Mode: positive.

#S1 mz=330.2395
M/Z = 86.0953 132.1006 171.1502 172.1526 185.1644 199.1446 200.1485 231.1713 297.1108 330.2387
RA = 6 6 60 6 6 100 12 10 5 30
label = - - [C9H19N2O+] - - [C10H19N2O2+] - [C11H23N2O3+ (C5H9NO lost)] - [precursor]
Annotation?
Likely formula C16H31N3O4 ([M+H]+, ion C16H32N3O4+). RT = 2.5 min.
Structure candidates for C16H31N3O4 [M+H]+, most likely first: Val-Val-Ile, CCC(C)C(NC(=O)C(NC(=O)C(N)C(C)C)C(C)C)C(=O)O, p=16%; Val-Val-Leu, CC(C)CC(NC(=O)C(NC(=O)C(N)C(C)C)C(C)C)C(=O)O, p=12%; something else, p=72%

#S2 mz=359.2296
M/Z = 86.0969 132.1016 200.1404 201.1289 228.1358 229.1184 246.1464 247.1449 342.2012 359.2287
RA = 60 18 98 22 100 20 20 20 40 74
label = [C5H12N+] - [C9H18N3O2+] [C14H17O+] [C10H18N3O3+] [C10H17N2O4+] [C10H20N3O4+] [C14H19N2O2+] - [precursor]
What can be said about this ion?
Likely formula C16H30N4O5 ([M+H]+, ion C16H31N4O5+). RT = 2.6 min.
Structure candidates for C16H30N4O5 [M+H]+, most likely first: Ile-Asn-Leu, CCC(C)C(N)C(=O)NC(CC(N)=O)C(=O)NC(CC(C)C)C(=O)O, p=6%; Ile-Asn-Ile, CCC(C)C(N)C(=O)NC(CC(N)=O)C(=O)NC(C(=O)O)C(C)CC, p=4%; Leu-Asn-Ile, CCC(C)C(NC(=O)C(CC(N)=O)NC(=O)C(N)CC(C)C)C(=O)O, p=4%; something else, p=86%

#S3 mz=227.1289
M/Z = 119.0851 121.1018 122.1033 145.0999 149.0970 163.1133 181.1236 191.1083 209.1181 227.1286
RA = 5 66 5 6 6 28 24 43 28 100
label = [C9H11+] [C9H13+] - - [C10H13O+ (C2H6O3 lost)] [C11H15O+ (CH2O2 + H2O lost)] [C11H17O2+ (CH2O2 lost)] [C12H15O2+ (2 H2O lost)] [C12H17O3+ (H2O lost)] [precursor]
Best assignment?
Likely formula C12H18O4 ([M+H]+, ion C12H19O4+). RT = 2.6 min.
Structure candidates for C12H18O4 [M+H]+, most likely first: O=C(O)CC1CCC2C(CC(=O)O)CCC12, p=12%; 2-[3-(carboxymethyl)-2-bicyclo[2.2.2]octanyl]acetic acid, O=C(O)CC1C2CCC(CC2)C1CC(=O)O, p=6%; something else, p=82%

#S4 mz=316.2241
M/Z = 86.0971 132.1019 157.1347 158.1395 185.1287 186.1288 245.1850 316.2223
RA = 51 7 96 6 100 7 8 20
label = [C5H12N+] [C6H14NO2+] [C8H17N2O+] - [C9H17N2O2+] [C13H16N+] - [precursor]
Annotation?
Likely formula C15H29N3O4 ([M+H]+, ion C15H30N3O4+). RT = 2.6 min.
Structure candidates for C15H29N3O4 [M+H]+, most likely first: Ala-Ile-Ile, CCC(C)C(NC(=O)C(NC(=O)C(C)N)C(C)CC)C(=O)O, p=8%; Ala-Ile-Leu, CCC(C)C(NC(=O)C(C)N)C(=O)NC(CC(C)C)C(=O)O, p=6%; Ala-Leu-Ile, CCC(C)C(NC(=O)C(CC(C)C)NC(=O)C(C)N)C(=O)O, p=5%; Ala-Leu-Leu, CC(C)CC(NC(=O)C(CC(C)C)NC(=O)C(C)N)C(=O)O, p=3%; something else, p=78%

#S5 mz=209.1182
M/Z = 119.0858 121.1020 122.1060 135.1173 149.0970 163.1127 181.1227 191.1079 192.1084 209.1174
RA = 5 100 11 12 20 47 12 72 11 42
label = [C9H11+ (C3H6O3 lost)] [C9H13+ (C3H4O3 lost)] - [C10H15+ (C2H2O3 lost)] [C10H13O+ (C2H4O2 lost)] [C11H15O+ (CH2O2 lost)] [C11H17O2+ (CO lost)] [C12H15O2+ (H2O lost)] - [precursor]
Best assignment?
The ion is C12H17O3+. RT = 2.6 min

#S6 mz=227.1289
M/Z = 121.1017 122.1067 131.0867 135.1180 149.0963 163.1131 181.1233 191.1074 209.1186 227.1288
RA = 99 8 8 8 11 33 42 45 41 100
label = [C9H13+] - [C10H11+ (C2H8O4 lost)] [C10H15+ (C2H4O4 lost)] [C10H13O+ (C2H6O3 lost)] [C11H15O+ (CH2O2 + H2O lost)] [C11H17O2+ (CH2O2 lost)] [C12H15O2+ (2 H2O lost)] [C12H17O3+ (H2O lost)] [precursor]
Which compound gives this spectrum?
The ion is C12H19O4+. RT = 2.6 min

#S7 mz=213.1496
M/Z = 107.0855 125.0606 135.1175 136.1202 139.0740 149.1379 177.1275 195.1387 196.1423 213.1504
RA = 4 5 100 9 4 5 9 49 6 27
label = [C8H11+] - [C10H15+ (C2H6O3 lost)] - - - [C12H17O+ (2 H2O lost)] [C12H19O2+ (H2O lost)] - [precursor]
Best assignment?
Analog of gamma-Decalactone (CCCCCCC1CCC(=O)O1); mass difference +42.0106, +C2H2O. (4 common, 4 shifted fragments) That gives C12H20O3 ([M+H]+). The link is tentative. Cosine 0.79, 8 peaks. RT = 2.6 min

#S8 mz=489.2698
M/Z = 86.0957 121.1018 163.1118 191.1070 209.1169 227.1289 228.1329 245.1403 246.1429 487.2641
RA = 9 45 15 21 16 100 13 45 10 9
label = - [C9H13+] [C11H15O+] [C12H15O2+] - [C12H19O4+] - [C12H21O5+] - -
Identity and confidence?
The ion is C24H41O10+. RT = 2.6 min

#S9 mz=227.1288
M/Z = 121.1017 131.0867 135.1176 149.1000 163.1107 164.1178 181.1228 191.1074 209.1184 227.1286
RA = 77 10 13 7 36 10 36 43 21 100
label = [C9H13+] [C10H11+ (C2H8O4 lost)] [C10H15+ (C2H4O4 lost)] - - - [C11H17O2+ (CH2O2 lost)] [C12H15O2+ (2 H2O lost)] [C12H17O3+ (H2O lost)] [precursor]
What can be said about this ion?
Likely formula C12H18O4 ([M+H]+, ion C12H19O4+). RT = 2.6 min.
Structure candidates for C12H18O4 [M+H]+, most likely first: O=C(O)CC1CCC2C(CC(=O)O)CCC12, p=12%; 2-[3-(carboxymethyl)-2-bicyclo[2.2.2]octanyl]acetic acid, O=C(O)CC1C2CCC(CC2)C1CC(=O)O, p=6%; something else, p=82%

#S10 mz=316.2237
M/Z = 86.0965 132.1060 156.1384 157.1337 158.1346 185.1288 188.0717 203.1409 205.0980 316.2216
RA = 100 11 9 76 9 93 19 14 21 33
label = [C5H12N+] - [C9H18NO+] [C8H17N2O+] - [C9H17N2O2+] - [C9H19N2O3+] - [precursor]
Identity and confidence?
Likely formula C15H29N3O4 ([M+H]+, ion C15H30N3O4+). RT = 2.6 min

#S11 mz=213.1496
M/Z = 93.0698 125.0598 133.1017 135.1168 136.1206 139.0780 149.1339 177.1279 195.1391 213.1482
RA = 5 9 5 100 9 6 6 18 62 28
label = [C7H9+] [C7H9O2+ (C5H12O lost)] [C10H13+ (C2H8O3 lost)] [C10H15+ (C2H6O3 lost)] - - [C11H17+ (CH2O2 + H2O lost)] [C12H17O+ (2 H2O lost)] [C12H19O2+ (H2O lost)] [precursor]
Identity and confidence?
Likely formula C12H20O3 ([M+H]+, ion C12H21O3+). RT = 2.6 min.
Structure candidates for C12H20O3 [M+H]+, most likely first: cucurbic acid, CCC=CCC1C(O)CCC1CC(=O)O, p=49%; CCC=CCC1CCC(O)C1CC(=O)O, p=4%; CCCCCC12OC(=O)CC1CCC2O, p=3%; something else, p=44%

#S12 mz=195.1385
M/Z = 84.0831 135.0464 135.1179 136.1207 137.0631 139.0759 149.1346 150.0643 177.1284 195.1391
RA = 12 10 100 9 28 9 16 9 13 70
label = - - [C10H15+ (C2H4O2 lost)] - - [C8H11O2+ (C4H8 lost)] - - [C12H17O+ (H2O lost)] [precursor]
What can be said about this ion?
The ion is C12H19O2+. RT = 2.6 min.
Structure candidates for C12H18O2 [M+H]+, most likely first: C=C(C)C1CC=C(C)C(OC(C)=O)C1, p=24%; (4,7,7-trimethylcyclohepta-1,4-dien-1-yl) acetate, CC(=O)OC1=CCC(C)=CCC1(C)C, p=7%; Menthadienyl acetate, C=C(C)C1CCC(=C)C(OC(C)=O)C1, p=4%; something else, p=65%

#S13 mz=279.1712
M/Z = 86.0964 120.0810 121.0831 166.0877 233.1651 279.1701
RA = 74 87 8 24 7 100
label = [C5H12N+] [C8H10N+] - [C9H12NO2+] - [precursor]
Identity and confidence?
[M+H]+, C15H22N2O3, CC(C)CC(N)C(=O)NC(Cc1ccccc1)C(=O)O, H-Leu-Phe-OH [level 2] Could also be H-Phe-Leu-OH (CC(C)CC(NC(=O)C(N)Cc1ccccc1)C(=O)O). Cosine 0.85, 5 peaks. RT = 2.7 min

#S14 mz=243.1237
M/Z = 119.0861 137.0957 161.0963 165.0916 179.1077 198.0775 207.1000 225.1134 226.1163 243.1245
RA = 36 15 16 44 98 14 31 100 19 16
label = [C9H11+] - [C11H13O+ (CH6O4 lost)] [C10H13O2+ (C2H6O3 lost)] [C11H15O2+ (CH2O2 + H2O lost)] - - [C12H17O4+ (H2O lost)] - [precursor]
What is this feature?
Likely formula C12H18O5 ([M+H]+, ion C12H19O5+). RT = 2.7 min.
Structure candidates for C12H18O5 [M+H]+, most likely first: O=C(O)CCC12CCCCC1(O)OC(=O)CC2, p=10%; O=C(O)CCC1(CCC(=O)O)CCCCC1=O, p=9%; O=C(O)CCCCC1C(=O)CCC1CC(=O)O (in silico), p=7%; CC1CCC(CC(=O)O)C(CCC(=O)O)C1=O, p=5%; 3-[3-(2-carboxyethyl)-2-oxocyclohexyl]propanoic acid, O=C(O)CCC1CCCC(CCC(=O)O)C1=O, p=4%; something else, p=65%

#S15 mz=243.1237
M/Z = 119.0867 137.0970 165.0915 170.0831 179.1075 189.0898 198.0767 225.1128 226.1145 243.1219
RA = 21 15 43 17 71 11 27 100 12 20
label = [C9H11+] [C9H13O+] [C10H13O2+ (C2H6O3 lost)] - [C11H15O2+ (CH2O2 + H2O lost)] - - [C12H17O4+ (H2O lost)] - [precursor]
Which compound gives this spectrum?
Likely formula C12H18O5 ([M+H]+, ion C12H19O5+). RT = 2.7 min.
Structure candidates for C12H18O5 [M+H]+, most likely first: O=C(O)CCC12CCCCC1(O)OC(=O)CC2, p=10%; O=C(O)CCC1(CCC(=O)O)CCCCC1=O, p=9%; O=C(O)CCCCC1C(=O)CCC1CC(=O)O (in silico), p=7%; CC1CCC(CC(=O)O)C(CCC(=O)O)C1=O, p=5%; 3-[3-(2-carboxyethyl)-2-oxocyclohexyl]propanoic acid, O=C(O)CCC1CCCC(CCC(=O)O)C1=O, p=4%; something else, p=65%

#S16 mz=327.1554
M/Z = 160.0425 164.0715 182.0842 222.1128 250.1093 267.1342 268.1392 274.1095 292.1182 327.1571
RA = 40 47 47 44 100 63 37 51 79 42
label = - [C9H10NO2+] [C12H10N2+•] [C12H16NO3+] [C13H16NO4+ (C2H7NO2 lost)] [C13H19N2O4+ (C2H4O2 lost)] - [C15H16NO4+ (2 H2O + NH3 lost)] [C15H18NO5+ (H2O + NH3 lost)] [precursor]
Annotation?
The ion is C15H23N2O6+. RT = 2.7 min

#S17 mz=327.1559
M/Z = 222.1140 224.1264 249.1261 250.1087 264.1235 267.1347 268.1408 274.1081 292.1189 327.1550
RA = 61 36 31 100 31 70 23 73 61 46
label = [C12H16NO3+] - - [C13H16NO4+ (C2H7NO2 lost)] [C14H18NO4+ (CH5NO2 lost)] [C13H19N2O4+ (C2H4O2 lost)] - [C15H16NO4+ (2 H2O + NH3 lost)] [C15H18NO5+ (H2O + NH3 lost)] [precursor]
Identity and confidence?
Ion formula probably C15H23N2O6+. RT = 2.8 min

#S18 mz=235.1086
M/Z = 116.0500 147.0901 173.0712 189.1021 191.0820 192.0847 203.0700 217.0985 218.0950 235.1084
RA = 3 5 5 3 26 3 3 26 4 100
label = [C8H6N+] - [C10H9N2O+ (C2H6O2 lost)] [C11H13N2O+ (CH2O2 lost)] [C10H11N2O2+ (C2H4O lost)] - - [C12H13N2O2+ (H2O lost)] - [precursor]
What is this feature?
Likely formula C12H14N2O3 ([M+H]+, ion C12H15N2O3+). RT = 2.8 min

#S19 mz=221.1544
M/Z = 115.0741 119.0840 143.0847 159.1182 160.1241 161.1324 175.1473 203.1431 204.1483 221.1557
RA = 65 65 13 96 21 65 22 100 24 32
label = - - - [C12H15+ (C2H6O2 lost)] - [C12H17+ (C2H4O2 lost)] - [C14H19O+ (H2O lost)] - [precursor]
Identity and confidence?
The ion is C14H21O2+. RT = 2.9 min

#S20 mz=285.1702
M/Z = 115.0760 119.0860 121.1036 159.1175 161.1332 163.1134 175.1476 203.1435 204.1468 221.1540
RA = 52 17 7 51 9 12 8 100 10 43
label = [C6H11O2+] [C9H11+] - [C12H15+] [C12H17+] [C11H15O+] - [C14H19O+ (CH6O4 lost)] - [C14H21O2+ (CH2O2 + H2O lost)]
Annotation?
Likely formula C15H24O5 ([M+H]+, ion C15H25O5+). RT = 2.9 min

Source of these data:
Organism or sample type: Mus musculus
Mass spectrometer: maXis
Preparation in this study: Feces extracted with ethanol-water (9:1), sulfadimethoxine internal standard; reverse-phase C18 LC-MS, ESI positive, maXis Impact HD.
Extract: ethanol-water (9:1)
Strain: FVB
Health: FVB none
Antibiotics: none
Method: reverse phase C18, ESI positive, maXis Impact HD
Material: feces
Treatment: normal chow diet
Time: 5 months
Project: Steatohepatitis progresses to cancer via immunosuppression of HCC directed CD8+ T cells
